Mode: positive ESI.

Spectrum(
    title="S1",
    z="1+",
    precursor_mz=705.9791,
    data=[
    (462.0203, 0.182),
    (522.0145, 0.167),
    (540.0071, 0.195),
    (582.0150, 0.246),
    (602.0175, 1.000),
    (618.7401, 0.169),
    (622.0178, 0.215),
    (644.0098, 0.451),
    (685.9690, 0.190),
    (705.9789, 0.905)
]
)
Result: Formula C19H22FNO20S2 ([M+K]+), rings plus double bonds: 9. No structure assigned. Eluted at 139 s.
Peak assignments: 602.0175 = C17H20FKO20+• | 622.0178 = C18H21FNO18S2+ (loss of CHKO2) | 644.0098 = C19H22FKO19S+• | 705.9789 = C19H22FKNO20S2+ (precursor)

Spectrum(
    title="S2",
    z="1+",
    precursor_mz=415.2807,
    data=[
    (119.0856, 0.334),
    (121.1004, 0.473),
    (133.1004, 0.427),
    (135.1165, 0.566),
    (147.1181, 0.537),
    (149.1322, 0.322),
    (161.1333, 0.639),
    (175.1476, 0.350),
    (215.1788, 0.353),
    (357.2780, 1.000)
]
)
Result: Composition C24H40NaO4+; not identified further. Likely class: Steroids and steroid derivatives. Estimated probability 1.00. Eluted at 335 s.
Peak assignments: 119.0856 = C9H11+ | 121.1004 = C9H13+ | 133.1004 = C10H13+ | 135.1165 = C10H15+ | 149.1322 = C11H17+ | 161.1333 = C12H17+ | 175.1476 = C13H19+ | 215.1788 = C16H23+

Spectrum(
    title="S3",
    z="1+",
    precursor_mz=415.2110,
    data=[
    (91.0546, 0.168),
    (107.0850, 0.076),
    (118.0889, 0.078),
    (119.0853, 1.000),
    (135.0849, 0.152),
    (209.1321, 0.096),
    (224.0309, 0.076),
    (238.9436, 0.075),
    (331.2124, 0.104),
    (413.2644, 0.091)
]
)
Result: Composition C24H31O6+; not identified further. Estimated probability 0.99. Eluted at 363 s.
Peak assignments: 91.0546 = C7H7+ | 107.0850 = C8H11+ | 119.0853 = C9H11+ | 209.1321 = C16H17+

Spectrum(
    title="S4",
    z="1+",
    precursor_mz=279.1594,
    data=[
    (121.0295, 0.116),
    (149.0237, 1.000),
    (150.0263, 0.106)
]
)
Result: C16H23O4+; most likely C16H22O4 as [M+H]+. No structure assigned. Estimated probability 0.95. Eluted at 437 s.
Chance of each structure for C16H22O4 [M+H]+: 0.48 Dibutyl phthalate, CCCCOC(=O)c1ccccc1C(=O)OCCCC | 0.04 Diisobutyl phthalate, CC(C)COC(=O)c1ccccc1C(=O)OCC(C)C | 0.03 Octyl hydrogen phthalate, CCCCCCCCOC(=O)c1ccccc1C(=O)O | 0.45 not listed
Peak assignments: 149.0237 = C8H5O3+ (loss of C8H18O)

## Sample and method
Sample origin: Rattus norvegicus
Mass spectrometer: maXis
Study design: Fecal metabolomics of male F344 rats fed a control diet or a prebiotic Test diet, sampled at postnatal days 70 and 91. Some rats were exposed to inescapable tail shock stress before the second sampling. The study asks whether diet and stress change the fecal metabolome.
Material: feces
Method: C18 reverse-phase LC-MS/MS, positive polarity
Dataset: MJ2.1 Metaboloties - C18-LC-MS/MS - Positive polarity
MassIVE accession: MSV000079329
